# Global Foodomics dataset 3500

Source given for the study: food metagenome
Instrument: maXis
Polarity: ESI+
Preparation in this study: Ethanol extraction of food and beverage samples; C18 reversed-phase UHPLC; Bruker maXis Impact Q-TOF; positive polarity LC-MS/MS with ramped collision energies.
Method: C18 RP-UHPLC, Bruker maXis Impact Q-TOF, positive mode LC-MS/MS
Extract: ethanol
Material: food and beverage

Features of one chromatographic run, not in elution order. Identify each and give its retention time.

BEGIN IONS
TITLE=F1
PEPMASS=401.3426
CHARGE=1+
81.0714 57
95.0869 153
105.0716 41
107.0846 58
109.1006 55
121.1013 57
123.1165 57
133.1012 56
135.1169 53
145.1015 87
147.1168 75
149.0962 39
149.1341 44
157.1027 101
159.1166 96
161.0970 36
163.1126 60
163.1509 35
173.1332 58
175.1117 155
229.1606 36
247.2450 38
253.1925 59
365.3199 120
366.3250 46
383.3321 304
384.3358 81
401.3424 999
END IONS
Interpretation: Ion formula C27H45O2+; adduct and structure open. Likely class: Steroids and steroid derivatives. (p = 1.00). tR 9.5 min.
Fragment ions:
  109.1006 C8H13+
  121.1013 C9H13+
  123.1165 C9H15+
  133.1012 C10H13+
  135.1169 C10H15+
  145.1015 C11H13+
  147.1168 C11H15+
  149.0962 C10H13O+
  159.1166 C12H15+
  161.0970 C11H13O+
  163.1126 C11H15O+
  173.1332 C13H17+
  175.1117 C12H15O+
  365.3199 C27H41+ (loss of 2 H2O)
  383.3321 C27H43O+ (loss of H2O)
  401.3424 C27H45O2+ precursor
Possible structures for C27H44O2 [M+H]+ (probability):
  7-Oxocholesterol, CC(C)CCCC(C)C1CCC2C3C(=O)C=C4CC(O)CCC4(C)C3CCC12C, p=0.09
  alfacalcidol, C=C1C(=CC=C2CCCC3(C)C2CCC3C(C)CCCC(C)C)CC(O)CC1O, p=0.05
  Calcidiol, C=C1CCC(O)CC1=CC=C1CCCC2(C)C1CCC2C(C)CCCC(C)(C)O, p=0.04
  not listed, p=0.82

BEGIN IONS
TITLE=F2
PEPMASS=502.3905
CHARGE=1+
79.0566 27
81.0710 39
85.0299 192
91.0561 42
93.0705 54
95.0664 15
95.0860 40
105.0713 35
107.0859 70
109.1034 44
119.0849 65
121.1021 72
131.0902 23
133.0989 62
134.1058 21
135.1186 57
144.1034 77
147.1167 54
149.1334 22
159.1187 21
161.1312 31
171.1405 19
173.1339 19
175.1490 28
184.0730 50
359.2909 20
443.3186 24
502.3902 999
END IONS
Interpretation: [M+H]+ of CAR 24:5, C31H51NO4 (rule-based lipid annotation). tR 7.8 min.
Fragment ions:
  81.0710 C6H9+
  93.0705 C7H9+
  95.0860 C7H11+
  107.0859 C8H11+
  119.0849 C9H11+
  121.1021 C9H13+
  147.1167 C11H15+
  149.1334 C11H17+
  173.1339 C13H17+
  175.1490 C13H19+
  443.3186 C28H43O4+ (loss of C3H9N)
  502.3902 C31H52NO4+ precursor

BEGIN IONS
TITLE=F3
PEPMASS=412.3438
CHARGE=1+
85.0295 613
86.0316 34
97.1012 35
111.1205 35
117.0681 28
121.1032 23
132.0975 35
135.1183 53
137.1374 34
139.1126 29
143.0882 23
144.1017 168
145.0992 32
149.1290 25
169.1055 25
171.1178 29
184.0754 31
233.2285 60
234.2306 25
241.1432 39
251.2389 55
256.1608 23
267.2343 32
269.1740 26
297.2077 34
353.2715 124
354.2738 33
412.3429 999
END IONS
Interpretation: Lipid: CAR 17:1 (C24H45NO4, [M+H]+). tR 7.3 min.
Fragment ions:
  85.0295 C4H5O2+
  97.1012 C7H13+
  139.1126 C9H15O+
  144.1017 C7H14NO2+
  171.1178 C13H15+
  241.1432 C13H21O4+
  297.2077 C17H29O4+
  412.3429 C24H46NO4+ precursor

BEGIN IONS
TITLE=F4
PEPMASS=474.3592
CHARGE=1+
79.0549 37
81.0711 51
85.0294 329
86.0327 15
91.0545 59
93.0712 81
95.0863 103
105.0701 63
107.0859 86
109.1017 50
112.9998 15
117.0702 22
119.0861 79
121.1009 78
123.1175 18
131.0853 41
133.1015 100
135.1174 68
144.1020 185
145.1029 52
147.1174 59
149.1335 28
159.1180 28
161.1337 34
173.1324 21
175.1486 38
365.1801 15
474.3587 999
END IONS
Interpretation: Fragments are those of a acylcarnitine. Mass fits CAR 22:5, C29H47NO4, as [M+H]+. The chain is known only by its carbons and double bonds. tR 7.3 min.
Fragment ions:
  79.0549 C6H7+
  81.0711 C6H9+
  85.0294 C4H5O2+
  91.0545 C7H7+
  95.0863 C7H11+
  105.0701 C8H9+
  107.0859 C8H11+
  109.1017 C8H13+
  117.0702 C9H9+
  119.0861 C9H11+
  121.1009 C9H13+
  123.1175 C9H15+
  131.0853 C10H11+
  133.1015 C10H13+
  135.1174 C10H15+
  144.1020 C7H14NO2+
  147.1174 C11H15+
  149.1335 C11H17+
  159.1180 C12H15+
  161.1337 C12H17+
  173.1324 C13H17+
  175.1486 C13H19+
  474.3587 C29H48NO4+ precursor

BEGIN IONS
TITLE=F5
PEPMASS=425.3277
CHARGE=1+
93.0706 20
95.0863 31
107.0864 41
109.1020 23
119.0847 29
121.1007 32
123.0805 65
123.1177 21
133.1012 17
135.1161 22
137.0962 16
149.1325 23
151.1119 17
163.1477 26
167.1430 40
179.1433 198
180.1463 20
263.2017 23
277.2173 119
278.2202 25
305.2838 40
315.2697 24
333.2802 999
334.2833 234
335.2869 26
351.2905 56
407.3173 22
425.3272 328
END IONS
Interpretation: Likely formula C25H44O5 ([M+H]+, ion C25H45O5+). Likely class: Fatty Acyls. (p = 0.98). tR 8.8 min.
Fragment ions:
  107.0864 C8H11+
  123.0805 C8H11O+
  167.1430 C11H19O+
  179.1433 C12H19O+
  277.2173 C18H29O2+
  305.2838 C21H37O+
  333.2802 C22H37O2+ (loss of C3H8O3)
  351.2905 C22H39O3+ (loss of C3H6O2)
  425.3272 C25H45O5+ precursor
Possible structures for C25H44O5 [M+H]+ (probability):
  CCCCCc1oc(CCCCCCCCCCC(=O)OCC(O)CO)c(C)c1C (in silico), p=0.16
  CCCCCc1oc(CCCCCCCCCCC(=O)OC(CO)CO)c(C)c1C (in silico), p=0.05
  not listed, p=0.79

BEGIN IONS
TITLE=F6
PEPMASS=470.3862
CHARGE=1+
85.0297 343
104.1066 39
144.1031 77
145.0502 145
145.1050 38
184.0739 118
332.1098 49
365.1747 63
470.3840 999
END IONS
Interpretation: Fragments are those of a acylcarnitine. Mass fits CAR 20:1;O, C27H51NO5, as [M+H]+. tR 7.5 min.
Fragment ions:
  104.1066 C5H14NO+
  144.1031 C7H14NO2+
  145.0502 C6H9O4+
  470.3840 C27H52NO5+ precursor

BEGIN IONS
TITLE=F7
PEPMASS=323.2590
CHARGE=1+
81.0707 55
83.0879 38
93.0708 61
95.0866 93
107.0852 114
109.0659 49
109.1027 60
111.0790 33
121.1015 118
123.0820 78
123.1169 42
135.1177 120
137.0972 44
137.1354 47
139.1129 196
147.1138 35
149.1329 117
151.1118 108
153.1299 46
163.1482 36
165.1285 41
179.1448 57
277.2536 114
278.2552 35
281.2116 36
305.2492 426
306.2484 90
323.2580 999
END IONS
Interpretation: Likely formula C20H34O3 ([M+H]+, ion C20H35O3+). (p = 0.98). tR 8.6 min.
Fragment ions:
  81.0707 C6H9+
  93.0708 C7H9+
  95.0866 C7H11+
  107.0852 C8H11+
  109.0659 C7H9O+
  121.1015 C9H13+
  123.1169 C9H15+
  135.1177 C10H15+
  137.0972 C9H13O+
  139.1129 C9H15O+
  149.1329 C11H17+
  151.1118 C10H15O+
  163.1482 C12H19+
  165.1285 C11H17O+
  277.2536 C19H33O+ (loss of CH2O2)
  281.2116 C17H29O3+ (loss of C3H6)
  305.2492 C20H33O2+ (loss of H2O)
  323.2580 C20H35O3+ precursor
Possible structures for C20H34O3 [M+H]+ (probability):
  CCCc1oc(CCCCCCCCCCC(=O)O)c(C)c1C, p=0.47
  CC1=C(CCC(C)CCCC(C)CC(=O)O)C(C)(C)CCC1=O, p=0.04
  not listed, p=0.49

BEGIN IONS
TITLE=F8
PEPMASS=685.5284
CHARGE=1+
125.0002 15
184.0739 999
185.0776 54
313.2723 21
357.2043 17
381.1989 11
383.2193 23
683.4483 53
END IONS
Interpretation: Ion formula C38H74N2O6P+; adduct and structure open. (p = 0.95). tR 9.3 min.

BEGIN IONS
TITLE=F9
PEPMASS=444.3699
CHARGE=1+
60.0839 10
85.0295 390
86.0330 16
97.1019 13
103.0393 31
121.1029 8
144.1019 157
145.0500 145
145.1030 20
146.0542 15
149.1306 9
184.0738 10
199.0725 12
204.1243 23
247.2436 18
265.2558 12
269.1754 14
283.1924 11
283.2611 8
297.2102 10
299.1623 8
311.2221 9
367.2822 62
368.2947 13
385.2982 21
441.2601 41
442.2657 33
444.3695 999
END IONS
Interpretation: Fragments are those of a acylcarnitine. Mass fits CAR 18:0;O, C25H49NO5, as [M+H]+. tR 7.3 min.
Fragment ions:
  85.0295 C4H5O2+
  103.0393 C4H7O3+
  144.1019 C7H14NO2+
  145.0500 C6H9O4+
  204.1243 C9H18NO4+
  444.3695 C25H50NO5+ precursor

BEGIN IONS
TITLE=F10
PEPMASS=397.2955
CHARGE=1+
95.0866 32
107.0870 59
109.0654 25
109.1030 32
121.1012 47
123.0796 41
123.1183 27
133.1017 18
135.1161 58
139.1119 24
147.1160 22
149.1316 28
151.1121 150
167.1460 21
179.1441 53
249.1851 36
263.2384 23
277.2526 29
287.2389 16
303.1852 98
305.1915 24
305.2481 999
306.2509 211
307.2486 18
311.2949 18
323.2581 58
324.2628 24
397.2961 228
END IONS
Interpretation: Likely formula C23H40O5 ([M+H]+, ion C23H41O5+). Likely class: Fatty Acyls. (p = 0.98). tR 8.2 min.
Fragment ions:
  121.1012 C9H13+
  151.1121 C10H15O+
  179.1441 C12H19O+
  305.2481 C20H33O2+ (loss of C3H8O3)
  323.2581 C20H35O3+ (loss of C3H6O2)
  397.2961 C23H41O5+ precursor
Possible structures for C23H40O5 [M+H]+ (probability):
  CCCc1oc(CCCCCCCCCCC(=O)OCC(O)CO)c(C)c1C (in silico), p=0.14
  CCCc1oc(CCCCCCCCCCC(=O)OC(CO)CO)c(C)c1C (in silico), p=0.08
  not listed, p=0.78

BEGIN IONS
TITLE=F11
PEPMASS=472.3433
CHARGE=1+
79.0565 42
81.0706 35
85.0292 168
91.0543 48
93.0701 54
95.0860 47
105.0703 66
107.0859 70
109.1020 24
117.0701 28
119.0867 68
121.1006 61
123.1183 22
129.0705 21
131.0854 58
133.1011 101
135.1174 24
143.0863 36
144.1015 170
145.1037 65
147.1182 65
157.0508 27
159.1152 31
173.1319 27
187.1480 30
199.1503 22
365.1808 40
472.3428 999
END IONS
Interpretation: Ion formula C29H46NO4+; adduct and structure open. (p = 1.00). tR 7.1 min.
Fragment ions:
  81.0706 C6H9+
  85.0292 C4H5O2+
  91.0543 C7H7+
  93.0701 C7H9+
  95.0860 C7H11+
  105.0703 C8H9+
  107.0859 C8H11+
  109.1020 C8H13+
  117.0701 C9H9+
  119.0867 C9H11+
  121.1006 C9H13+
  129.0705 C10H9+
  131.0854 C10H11+
  133.1011 C10H13+
  135.1174 C10H15+
  143.0863 C11H11+
  144.1015 C7H14NO2+
  147.1182 C11H15+
  157.0508 C7H9O4+
  187.1480 C14H19+
  472.3428 C29H46NO4+ precursor
